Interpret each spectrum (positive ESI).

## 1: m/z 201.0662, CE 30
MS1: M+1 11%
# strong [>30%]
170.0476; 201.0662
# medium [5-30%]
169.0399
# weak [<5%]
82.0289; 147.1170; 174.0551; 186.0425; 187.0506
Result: The ion is C11H9N2O2+. Confidence 0.98. It comes off at 1.0 min.
Peak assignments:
  82.0289 = C4H4NO+
  170.0476 = C10H6N2O+•
  174.0551 = C10H8NO2+ (HCN lost)
  187.0506 = C10H7N2O2+ (CH2 lost)
  201.0662 = precursor

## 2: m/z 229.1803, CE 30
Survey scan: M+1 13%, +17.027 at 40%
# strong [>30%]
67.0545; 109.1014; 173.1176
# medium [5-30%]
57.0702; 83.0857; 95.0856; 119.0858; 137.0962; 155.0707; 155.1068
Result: The ion is C13H25O3+. Confidence 1.00. It comes off at 0.9 min.
Peak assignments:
  57.0702 = C4H9+
  67.0545 = C5H7+
  83.0857 = C6H11+
  95.0856 = C7H11+
  109.1014 = C8H13+
  119.0858 = C9H11+
  155.1068 = C9H15O2+ (C4H10O lost)
  173.1176 = C9H17O3+ (C4H8 lost)

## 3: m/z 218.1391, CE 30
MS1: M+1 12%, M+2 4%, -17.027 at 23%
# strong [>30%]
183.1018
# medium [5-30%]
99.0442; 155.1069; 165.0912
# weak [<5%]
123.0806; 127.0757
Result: The ion is C10H20NO4+. Confidence 1.00. It comes off at 1.1 min.
Peak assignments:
  99.0442 = C5H7O2+
  123.0806 = C8H11O+ (C2H9NO3 lost)
  127.0757 = C7H11O2+ (C3H9NO2 lost)
  155.1069 = C9H15O2+ (CH5NO2 lost)
  165.0912 = C10H13O2+ (2 H2O + NH3 lost)
  183.1018 = C10H15O3+ (H2O + NH3 lost)

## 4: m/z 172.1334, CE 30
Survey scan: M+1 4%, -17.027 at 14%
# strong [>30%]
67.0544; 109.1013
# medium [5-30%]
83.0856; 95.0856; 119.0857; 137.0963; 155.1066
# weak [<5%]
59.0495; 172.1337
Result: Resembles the [M+H]+ spectrum of FA 9:2 (m/z 155.1067); the precursor differs by +H3N. 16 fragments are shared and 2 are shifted. Ion formula C9H18NO2+. Reads as ammonia added, most simply the ammonium adduct of the same compound. The link is tentative. It comes off at 1.1 min.
Peak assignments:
  59.0495 = C3H7O+
  67.0544 = C5H7+
  83.0856 = C6H11+ (C3H7NO2 lost)
  95.0856 = C7H11+ (C2H7NO2 lost)
  109.1013 = C8H13+ (CH5NO2 lost)
  119.0857 = C9H11+ (2 H2O + NH3 lost)
  137.0963 = C9H13O+ (H2O + NH3 lost)
  155.1066 = C9H15O2+ (NH3 lost)
  172.1337 = precursor

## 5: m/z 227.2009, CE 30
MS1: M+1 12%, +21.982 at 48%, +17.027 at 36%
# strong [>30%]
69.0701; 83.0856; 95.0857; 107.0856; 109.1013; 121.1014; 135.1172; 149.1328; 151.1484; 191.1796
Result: Likely formula C14H26O2 ([M+H]+, ion C14H27O2+). Confidence 0.95. It comes off at 0.9 min.
Peak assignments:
  69.0701 = C5H9+
  83.0856 = C6H11+
  95.0857 = C7H11+
  107.0856 = C8H11+
  109.1013 = C8H13+
  121.1014 = C9H13+
  149.1328 = C11H17+ (C3H10O2 lost)
  151.1484 = C11H19+ (C3H8O2 lost)
  191.1796 = C14H23+ (2 H2O lost)

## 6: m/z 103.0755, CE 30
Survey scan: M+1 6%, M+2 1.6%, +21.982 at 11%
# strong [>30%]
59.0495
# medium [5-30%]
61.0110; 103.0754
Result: The ion is C5H11O2+. Possibly formed in the source. Confidence 1.00. It comes off at 1.2 min.
Peak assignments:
  59.0495 = C3H7O+ (C2H4O lost)
  103.0754 = precursor

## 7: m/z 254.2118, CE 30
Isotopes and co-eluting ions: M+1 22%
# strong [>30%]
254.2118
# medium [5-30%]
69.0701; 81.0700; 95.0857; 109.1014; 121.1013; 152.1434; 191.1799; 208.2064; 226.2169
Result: The ion is C15H28NO2+. Confidence 0.99. It comes off at 1.2 min.
Peak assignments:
  69.0701 = C5H9+
  81.0700 = C6H9+
  95.0857 = C7H11+
  109.1014 = C8H13+
  121.1013 = C9H13+
  152.1434 = C10H18N+
  191.1799 = C14H23+ (CH5NO2 lost)
  208.2064 = C14H26N+ (CH2O2 lost)
  226.2169 = C14H28NO+ (CO lost)
  254.2118 = precursor

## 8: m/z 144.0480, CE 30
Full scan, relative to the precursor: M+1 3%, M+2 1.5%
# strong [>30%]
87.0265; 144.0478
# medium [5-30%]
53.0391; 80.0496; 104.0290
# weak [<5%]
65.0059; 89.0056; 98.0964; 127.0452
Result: The ion is C6H10NOS+. Confidence 0.99. It comes off at 1.1 min.
Peak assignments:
  53.0391 = C4H5+ (C2H5NOS lost)
  65.0059 = CH5OS+ (C5H5N lost)
  80.0496 = C5H6N+ (CH4OS lost)
  87.0265 = C4H7S+ (C2H3NO lost)
  89.0056 = C3H5OS+ (C3H5N lost)
  144.0478 = precursor

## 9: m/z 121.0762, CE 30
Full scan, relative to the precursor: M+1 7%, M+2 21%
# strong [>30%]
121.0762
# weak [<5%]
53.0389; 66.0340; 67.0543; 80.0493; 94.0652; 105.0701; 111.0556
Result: The ion is C7H9N2+. Confidence 1.00. It comes off at 1.0 min.
Peak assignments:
  53.0389 = C4H5+ (C3H4N2 lost)
  66.0340 = C4H4N+ (C3H5N lost)
  67.0543 = C5H7+ (C2H2N2 lost)
  80.0493 = C5H6N+ (C2H3N lost)
  94.0652 = C6H8N+ (HCN lost)
  121.0762 = precursor

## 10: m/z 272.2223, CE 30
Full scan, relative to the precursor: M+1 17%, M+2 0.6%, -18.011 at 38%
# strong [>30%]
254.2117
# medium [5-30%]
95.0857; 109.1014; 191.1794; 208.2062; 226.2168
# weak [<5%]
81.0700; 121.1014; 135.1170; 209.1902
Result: Likely formula C15H29NO3 ([M+H]+, ion C15H30NO3+). Confidence 0.98. It comes off at 1.2 min.
Peak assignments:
  81.0700 = C6H9+
  95.0857 = C7H11+
  109.1014 = C8H13+
  121.1014 = C9H13+
  135.1170 = C10H15+
  191.1794 = C14H23+ (CH7NO3 lost)
  208.2062 = C14H26N+ (CH2O2 + H2O lost)
  209.1902 = C14H25O+ (CH5NO2 lost)
  226.2168 = C14H28NO+ (CH2O2 lost)
  254.2117 = C15H28NO2+ (H2O lost)
Structure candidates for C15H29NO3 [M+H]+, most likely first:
  15-amino-15-oxopentadecanoic acid, NC(=O)CCCCCCCCCCCCCC(=O)O (in silico), p=0.16
  not listed, p=0.84

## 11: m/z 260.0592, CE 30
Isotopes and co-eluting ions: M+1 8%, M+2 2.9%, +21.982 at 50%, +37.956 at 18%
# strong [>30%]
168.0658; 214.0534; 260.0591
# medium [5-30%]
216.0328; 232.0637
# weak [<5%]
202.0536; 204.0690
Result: The ion is C10H14NO5S+. Likely class: Carboxylic acids and derivatives. Confidence 0.98. It comes off at 1.2 min.
Peak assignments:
  168.0658 = C8H10NO3+ (C2H4O2S lost)
  202.0536 = C8H12NO3S+ (C2H2O2 lost)
  204.0690 = C8H14NO3S+ (C2O2 lost)
  214.0534 = C9H12NO3S+ (CH2O2 lost)
  216.0328 = C8H10NO4S+ (C2H4O lost)
  232.0637 = C9H14NO4S+ (CO lost)
  260.0591 = precursor

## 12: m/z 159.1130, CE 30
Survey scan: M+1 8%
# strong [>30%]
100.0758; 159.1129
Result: The ion is C7H15N2O2+. Confidence 0.97. It comes off at 1.4 min.
Peak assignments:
  100.0758 = C5H10NO+ (C2H5NO lost)
  159.1129 = precursor

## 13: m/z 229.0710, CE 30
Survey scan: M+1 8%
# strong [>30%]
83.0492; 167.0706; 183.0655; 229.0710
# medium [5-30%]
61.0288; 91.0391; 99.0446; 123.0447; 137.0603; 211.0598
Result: The ion is C10H13O6+. Confidence 0.99. It comes off at 1.4 min.
Peak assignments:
  61.0288 = C2H5O2+
  83.0492 = C5H7O+
  91.0391 = C3H7O3+
  99.0446 = C5H7O2+
  123.0447 = C7H7O2+
  137.0603 = C8H9O2+ (C2H4O4 lost)
  167.0706 = C9H11O3+ (CH2O3 lost)
  183.0655 = C9H11O4+ (CH2O2 lost)
  211.0598 = C10H11O5+ (H2O lost)
  229.0710 = precursor

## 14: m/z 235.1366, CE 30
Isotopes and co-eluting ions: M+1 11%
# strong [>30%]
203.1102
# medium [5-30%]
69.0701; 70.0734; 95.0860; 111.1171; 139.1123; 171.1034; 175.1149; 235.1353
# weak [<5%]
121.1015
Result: Likely formula C11H22O3S ([M+H]+, ion C11H23O3S+). Confidence 0.88. It comes off at 1.1 min.
Peak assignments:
  69.0701 = C5H9+
  95.0860 = C7H11+
  111.1171 = C8H15+
  121.1015 = C9H13+
  139.1123 = C9H15O+ (C2H8O2S lost)
  175.1149 = C9H19OS+ (C2H4O2 lost)
  203.1102 = C10H19O2S+ (CH4O lost)
  235.1353 = precursor
Structure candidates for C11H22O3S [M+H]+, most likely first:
  COC(=O)CCCCCCCC[S+](C)[O-] (in silico), p=0.19
  not listed, p=0.81

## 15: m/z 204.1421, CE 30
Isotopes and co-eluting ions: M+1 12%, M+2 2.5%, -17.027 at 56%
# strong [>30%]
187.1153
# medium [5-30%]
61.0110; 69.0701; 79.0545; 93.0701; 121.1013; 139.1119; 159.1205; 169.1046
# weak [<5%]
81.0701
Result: The ion is C10H22NOS+. Confidence 1.00. It comes off at 1.0 min.
Peak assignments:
  61.0110 = C2H5S+
  69.0701 = C5H9+
  79.0545 = C6H7+
  81.0701 = C6H9+
  93.0701 = C7H9+
  121.1013 = C9H13+ (CH9NOS lost)
  139.1119 = C9H15O+ (CH7NS lost)
  159.1205 = C9H19S+ (CH3NO lost)
  169.1046 = C10H17S+ (H2O + NH3 lost)
  187.1153 = C10H19OS+ (NH3 lost)

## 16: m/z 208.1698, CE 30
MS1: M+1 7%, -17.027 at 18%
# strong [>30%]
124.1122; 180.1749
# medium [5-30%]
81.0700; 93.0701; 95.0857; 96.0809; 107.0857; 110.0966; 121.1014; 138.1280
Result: The ion is C13H22NO+. Confidence 0.97. It comes off at 1.3 min.
Peak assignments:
  81.0700 = C6H9+
  93.0701 = C7H9+
  95.0857 = C7H11+
  96.0809 = C6H10N+
  107.0857 = C8H11+
  110.0966 = C7H12N+ (C6H10O lost)
  121.1014 = C9H13+ (C4H9NO lost)
  124.1122 = C8H14N+ (C5H8O lost)
  138.1280 = C9H16N+ (C4H6O lost)
  180.1749 = C12H22N+ (CO lost)

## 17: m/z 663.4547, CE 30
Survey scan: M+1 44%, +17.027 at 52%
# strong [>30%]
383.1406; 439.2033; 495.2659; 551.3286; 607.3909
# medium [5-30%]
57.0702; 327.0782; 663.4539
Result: The ion is C42H64O4P+. Likely class: Organic phosphoric acids and derivatives. Confidence 0.99. It comes off at 0.9 min.
Peak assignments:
  57.0702 = C4H9+
  327.0782 = C18H16O4P+
  383.1406 = C22H24O4P+
  439.2033 = C26H32O4P+
  495.2659 = C30H40O4P+
  551.3286 = C34H48O4P+
  607.3909 = C38H56O4P+ (C4H8 lost)
  663.4539 = precursor

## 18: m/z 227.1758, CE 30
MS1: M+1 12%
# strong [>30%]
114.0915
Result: The ion is C12H23N2O2+. Confidence 0.95. It comes off at 1.3 min.
Peak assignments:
  114.0915 = C6H12NO+

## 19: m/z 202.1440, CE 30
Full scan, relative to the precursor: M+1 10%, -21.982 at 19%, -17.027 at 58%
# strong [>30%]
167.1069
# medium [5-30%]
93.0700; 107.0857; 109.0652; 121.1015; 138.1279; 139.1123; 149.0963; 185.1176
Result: The ion is C10H20NO3+. Likely class: Lactones. Confidence 1.00. It comes off at 1.0 min.
Peak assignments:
  93.0700 = C7H9+
  107.0857 = C8H11+ (C2H9NO3 lost)
  109.0652 = C7H9O+ (C3H11NO2 lost)
  121.1015 = C9H13+ (CH7NO3 lost)
  139.1123 = C9H15O+ (CH5NO2 lost)
  149.0963 = C10H13O+ (2 H2O + NH3 lost)
  167.1069 = C10H15O2+ (H2O + NH3 lost)
  185.1176 = C10H17O3+ (NH3 lost)

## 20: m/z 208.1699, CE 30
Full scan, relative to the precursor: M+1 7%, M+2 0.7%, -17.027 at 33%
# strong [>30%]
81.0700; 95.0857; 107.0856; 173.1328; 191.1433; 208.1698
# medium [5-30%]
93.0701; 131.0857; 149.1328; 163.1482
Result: The ion is C13H22NO+. Confidence 0.99. It comes off at 0.9 min.
Peak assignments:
  81.0700 = C6H9+
  93.0701 = C7H9+
  95.0857 = C7H11+
  107.0856 = C8H11+
  131.0857 = C10H11+ (C3H11NO lost)
  149.1328 = C11H17+ (C2H5NO lost)
  163.1482 = C12H19+ (CH3NO lost)
  173.1328 = C13H17+ (H2O + NH3 lost)
  191.1433 = C13H19O+ (NH3 lost)
  208.1698 = precursor

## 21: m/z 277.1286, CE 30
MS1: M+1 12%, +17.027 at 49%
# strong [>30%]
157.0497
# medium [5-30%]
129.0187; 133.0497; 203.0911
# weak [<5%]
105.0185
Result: Triethyl citrate, C12H20O7, [M+H]+, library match (level 2). SMILES O(CC)C(=O)CC(O)(CC(=O)OCC)C(=O)OCC. It comes off at 0.9 min.
Peak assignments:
  105.0185 = C3H5O4+
  129.0187 = C5H5O4+
  133.0497 = C5H9O4+
  157.0497 = C7H9O4+
  203.0911 = C9H15O5+ (C3H6O2 lost)

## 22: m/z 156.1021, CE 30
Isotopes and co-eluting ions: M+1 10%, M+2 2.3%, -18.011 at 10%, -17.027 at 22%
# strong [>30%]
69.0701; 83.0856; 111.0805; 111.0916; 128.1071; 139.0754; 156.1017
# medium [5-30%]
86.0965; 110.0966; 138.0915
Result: The ion is C8H14NO2+. Confidence 1.00. It comes off at 1.4 min.
Peak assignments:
  69.0701 = C5H9+ (C3H5NO2 lost)
  83.0856 = C6H11+ (C2H3NO2 lost)
  86.0965 = C5H12N+ (C3H2O2 lost)
  110.0966 = C7H12N+ (CH2O2 lost)
  111.0805 = C7H11O+ (CH3NO lost)
  128.1071 = C7H14NO+ (CO lost)
  138.0915 = C8H12NO+ (H2O lost)
  139.0754 = C8H11O2+ (NH3 lost)
  156.1017 = precursor

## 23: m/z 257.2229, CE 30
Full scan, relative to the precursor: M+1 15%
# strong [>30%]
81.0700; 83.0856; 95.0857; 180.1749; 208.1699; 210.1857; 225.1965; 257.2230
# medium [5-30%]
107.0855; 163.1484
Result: The ion is C14H29N2O2+. Another ion of the same compound would help confirm this. Confidence 0.96. It comes off at 1.0 min.
Peak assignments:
  81.0700 = C6H9+
  83.0856 = C6H11+
  95.0857 = C7H11+
  107.0855 = C8H11+
  163.1484 = C12H19+ (C2H10N2O2 lost)
  180.1749 = C12H22N+ (C2H7NO2 lost)
  208.1699 = C13H22NO+ (CH7NO lost)
  210.1857 = C13H24NO+ (CH5NO lost)
  225.1965 = C13H25N2O+ (CH4O lost)
  257.2230 = precursor

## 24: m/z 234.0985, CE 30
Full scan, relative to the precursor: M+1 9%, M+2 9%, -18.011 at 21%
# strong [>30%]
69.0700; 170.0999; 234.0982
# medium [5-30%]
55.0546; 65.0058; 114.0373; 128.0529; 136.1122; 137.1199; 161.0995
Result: The ion is C10H20NOS2+. Confidence 1.00. It comes off at 1.0 min.
Peak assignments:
  55.0546 = C4H7+
  65.0058 = CH5OS+
  69.0700 = C5H9+
  114.0373 = C5H8NS+
  128.0529 = C6H10NS+
  136.1122 = C9H14N+ (CH6OS2 lost)
  161.0995 = C8H17OS+ (C2H3NS lost)
  170.0999 = C9H16NS+ (CH4OS lost)
  234.0982 = precursor

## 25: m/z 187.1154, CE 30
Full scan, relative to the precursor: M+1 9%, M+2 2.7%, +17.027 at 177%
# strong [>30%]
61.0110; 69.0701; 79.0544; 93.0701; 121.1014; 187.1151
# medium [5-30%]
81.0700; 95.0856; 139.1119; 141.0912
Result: The ion is C10H19OS+. Confidence 1.00. It comes off at 1.0 min.
Peak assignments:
  61.0110 = C2H5S+
  69.0701 = C5H9+
  79.0544 = C6H7+
  81.0700 = C6H9+
  93.0701 = C7H9+ (C3H10OS lost)
  95.0856 = C7H11+ (C3H8OS lost)
  121.1014 = C9H13+ (CH6OS lost)
  139.1119 = C9H15O+ (CH4S lost)
  187.1151 = precursor

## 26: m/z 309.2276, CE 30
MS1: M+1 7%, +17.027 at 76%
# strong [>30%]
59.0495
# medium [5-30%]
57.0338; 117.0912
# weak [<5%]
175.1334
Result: Likely formula C15H32O6 ([M+H]+, ion C15H33O6+). Likely class: Organooxygen compounds. Confidence 1.00. It comes off at 1.1 min.
Peak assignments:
  57.0338 = C3H5O+
  59.0495 = C3H7O+
  117.0912 = C6H13O2+
  175.1334 = C9H19O3+
Structure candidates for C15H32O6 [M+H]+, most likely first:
  PPG (5), CC(O)COC(C)COC(C)COC(C)COC(C)CO, p=0.28
  CC(O)COCC(C)OC(C)COCC(C)OC(C)CO, p=0.08
  CC(O)COC(C)COCC(C)OCC(C)OCC(C)O, p=0.04
  OCCCOCCCOCCCOCCCOCCCO, p=0.03
  not listed, p=0.57

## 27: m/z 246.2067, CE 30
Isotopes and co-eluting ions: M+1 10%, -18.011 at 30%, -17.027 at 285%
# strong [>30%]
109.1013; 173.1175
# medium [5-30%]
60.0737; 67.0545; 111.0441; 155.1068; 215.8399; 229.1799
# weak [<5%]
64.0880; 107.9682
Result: The ion is C13H28NO3+. Confidence 1.00. It comes off at 0.9 min.
Peak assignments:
  67.0545 = C5H7+
  109.1013 = C8H13+
  111.0441 = C6H7O2+
  173.1175 = C9H17O3+ (C4H11N lost)
  229.1799 = C13H25O3+ (NH3 lost)

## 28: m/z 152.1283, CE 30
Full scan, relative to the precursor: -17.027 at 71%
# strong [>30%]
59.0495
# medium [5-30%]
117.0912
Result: Likely formula C6H14O3 ([M+NH4]+, ion C6H18NO3+). Confidence 0.92. It comes off at 1.3 min.
Peak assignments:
  59.0495 = C3H7O+ (C3H11NO2 lost)
  117.0912 = C6H13O2+ (H2O + NH3 lost)
Structure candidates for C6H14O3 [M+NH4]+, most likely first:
  poly(propylene glycol) macromolecule, CC(O)COC(C)CO, p=0.12
  1,1'-oxydi-2-propanol, CC(O)COCC(C)O, p=0.12
  3-(3-hydroxypropoxy)propan-1-ol, OCCCOCCCO, p=0.04
  not listed, p=0.72

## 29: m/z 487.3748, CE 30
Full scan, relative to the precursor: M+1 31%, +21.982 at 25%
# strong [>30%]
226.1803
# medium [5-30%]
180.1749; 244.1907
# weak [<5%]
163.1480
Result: The ion is C26H51N2O6+. Confidence 0.97. It comes off at 1.3 min.
Peak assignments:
  163.1480 = C12H19+
  180.1749 = C12H22N+
  226.1803 = C13H24NO2+
  244.1907 = C13H26NO3+

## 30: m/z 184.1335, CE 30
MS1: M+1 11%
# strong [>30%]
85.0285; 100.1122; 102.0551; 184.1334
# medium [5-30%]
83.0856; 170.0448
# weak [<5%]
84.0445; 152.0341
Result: The ion is C10H18NO2+. Confidence 1.00. It comes off at 1.0 min.
Peak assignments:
  83.0856 = C6H11+
  84.0445 = C4H6NO+
  85.0285 = C4H5O2+ (C6H13N lost)
  100.1122 = C6H14N+ (C4H4O2 lost)
  102.0551 = C4H8NO2+ (C6H10 lost)
  184.1334 = precursor

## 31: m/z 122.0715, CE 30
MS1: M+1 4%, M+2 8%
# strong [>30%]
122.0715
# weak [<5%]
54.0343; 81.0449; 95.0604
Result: The ion is C6H8N3+. Confidence 1.00. It comes off at 1.1 min.
Peak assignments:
  54.0343 = C3H4N+ (C3H4N2 lost)
  81.0449 = C4H5N2+ (C2H3N lost)
  95.0604 = C5H7N2+ (HCN lost)
  122.0715 = precursor

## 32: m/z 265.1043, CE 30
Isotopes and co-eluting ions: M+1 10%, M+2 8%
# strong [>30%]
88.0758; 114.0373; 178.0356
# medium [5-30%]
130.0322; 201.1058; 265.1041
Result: Likely formula C10H20N2O2S2 ([M+H]+, ion C10H21N2O2S2+). Likely class: Oxazinanes. Confidence 0.99. It comes off at 1.4 min.
Peak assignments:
  88.0758 = C4H10NO+
  114.0373 = C5H8NS+
  130.0322 = C5H8NOS+
  178.0356 = C6H12NOS2+ (C4H9NO lost)
  201.1058 = C9H17N2OS+ (CH4OS lost)
  265.1041 = precursor
Structure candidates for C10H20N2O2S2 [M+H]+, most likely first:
  N-(4-methylsulfinylbutyl)morpholine-4-carbothioamide, CS(=O)CCCCNC(=S)N1CCOCC1, p=0.19
  not listed, p=0.81

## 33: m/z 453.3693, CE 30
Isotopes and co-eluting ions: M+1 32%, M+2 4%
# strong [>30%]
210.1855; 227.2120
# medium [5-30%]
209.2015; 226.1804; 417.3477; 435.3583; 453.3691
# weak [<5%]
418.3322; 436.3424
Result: Best ion formula, uncertain: C26H49N2O4+. Confidence 0.85. It comes off at 1.4 min.
Peak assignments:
  209.2015 = C13H25N2+
  210.1855 = C13H24NO+
  226.1804 = C13H24NO2+
  227.2120 = C13H27N2O+
  417.3477 = C26H45N2O2+ (2 H2O lost)
  418.3322 = C26H44NO3+ (H2O + NH3 lost)
  435.3583 = C26H47N2O3+ (H2O lost)
  436.3424 = C26H46NO4+ (NH3 lost)
  453.3691 = precursor

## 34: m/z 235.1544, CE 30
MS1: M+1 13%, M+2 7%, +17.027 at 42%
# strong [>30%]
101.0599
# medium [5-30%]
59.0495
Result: Likely formula C11H22O5 ([M+H]+, ion C11H23O5+). Confidence 0.97. It comes off at 1.0 min.
Peak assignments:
  59.0495 = C3H7O+
  101.0599 = C5H9O2+

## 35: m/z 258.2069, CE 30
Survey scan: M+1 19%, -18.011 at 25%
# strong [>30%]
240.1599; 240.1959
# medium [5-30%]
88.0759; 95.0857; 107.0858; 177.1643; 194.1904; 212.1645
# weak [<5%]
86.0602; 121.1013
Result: The ion is C14H28NO3+. Confidence 0.95. It comes off at 1.3 min.
Peak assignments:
  86.0602 = C4H8NO+
  88.0759 = C4H10NO+
  95.0857 = C7H11+
  107.0858 = C8H11+
  121.1013 = C9H13+
  177.1643 = C13H21+ (CH7NO3 lost)
  194.1904 = C13H24N+ (CH2O2 + H2O lost)
  212.1645 = C12H22NO2+ (C2H6O lost)
  240.1959 = C14H26NO2+ (H2O lost)
Structure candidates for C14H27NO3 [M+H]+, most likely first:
  14-amino-14-oxotetradecanoic acid, NC(=O)CCCCCCCCCCCCC(=O)O (in silico), p=0.12
  not listed, p=0.88

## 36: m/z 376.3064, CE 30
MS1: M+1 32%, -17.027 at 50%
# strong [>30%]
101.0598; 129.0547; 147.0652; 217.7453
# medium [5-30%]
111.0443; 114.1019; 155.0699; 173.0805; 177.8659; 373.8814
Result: Likely formula C20H38O5 ([M+NH4]+, ion C20H42NO5+). Confidence 0.92. It comes off at 0.9 min.
Peak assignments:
  101.0598 = C5H9O2+
  111.0443 = C6H7O2+
  129.0547 = C6H9O3+
  147.0652 = C6H11O4+
  155.0699 = C8H11O3+
  173.0805 = C8H13O4+
Structure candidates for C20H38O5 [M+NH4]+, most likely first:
  1-O-(2-butoxyethyl) 6-O-(2-ethylhexyl) hexanedioate, CCCCOCCOC(=O)CCCCC(=O)OCC(CC)CCCC, p=0.34
  6-O-(2-butoxyethyl) 1-O-octyl hexanedioate, CCCCCCCCOC(=O)CCCCC(=O)OCCOCCCC, p=0.25
  not listed, p=0.41

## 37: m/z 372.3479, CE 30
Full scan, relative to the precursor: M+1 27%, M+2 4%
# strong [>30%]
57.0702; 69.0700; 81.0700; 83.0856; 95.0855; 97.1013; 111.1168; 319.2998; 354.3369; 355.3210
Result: The ion is C22H46NO3+. Confidence 0.99. It comes off at 1.1 min.
Peak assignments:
  57.0702 = C4H9+
  69.0700 = C5H9+
  81.0700 = C6H9+
  83.0856 = C6H11+
  95.0855 = C7H11+
  97.1013 = C7H13+
  111.1168 = C8H15+
  319.2998 = C22H39O+ (2 H2O + NH3 lost)
  354.3369 = C22H44NO2+ (H2O lost)
  355.3210 = C22H43O3+ (NH3 lost)

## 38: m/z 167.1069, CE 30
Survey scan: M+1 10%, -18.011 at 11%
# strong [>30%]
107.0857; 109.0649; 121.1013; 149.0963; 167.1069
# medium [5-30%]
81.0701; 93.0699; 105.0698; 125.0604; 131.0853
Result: The ion is C10H15O2+. Possibly formed in the source. Confidence 1.00. It comes off at 1.0 min.
Peak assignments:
  81.0701 = C6H9+ (C4H6O2 lost)
  93.0699 = C7H9+ (C3H6O2 lost)
  105.0698 = C8H9+ (C2H6O2 lost)
  107.0857 = C8H11+ (C2H4O2 lost)
  109.0649 = C7H9O+ (C3H6O lost)
  121.1013 = C9H13+ (CH2O2 lost)
  125.0604 = C7H9O2+ (C3H6 lost)
  131.0853 = C10H11+ (2 H2O lost)
  149.0963 = C10H13O+ (H2O lost)
  167.1069 = precursor

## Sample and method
Organism: Arabidopsis thaliana
Acquired on: Thermo Q Exactive HF hybrid Orbitrap
Method: HILIC amide, positive mode
Material: plant tissue
Data set: Arabidopsis Nit1 knockout metabolomics
Accession: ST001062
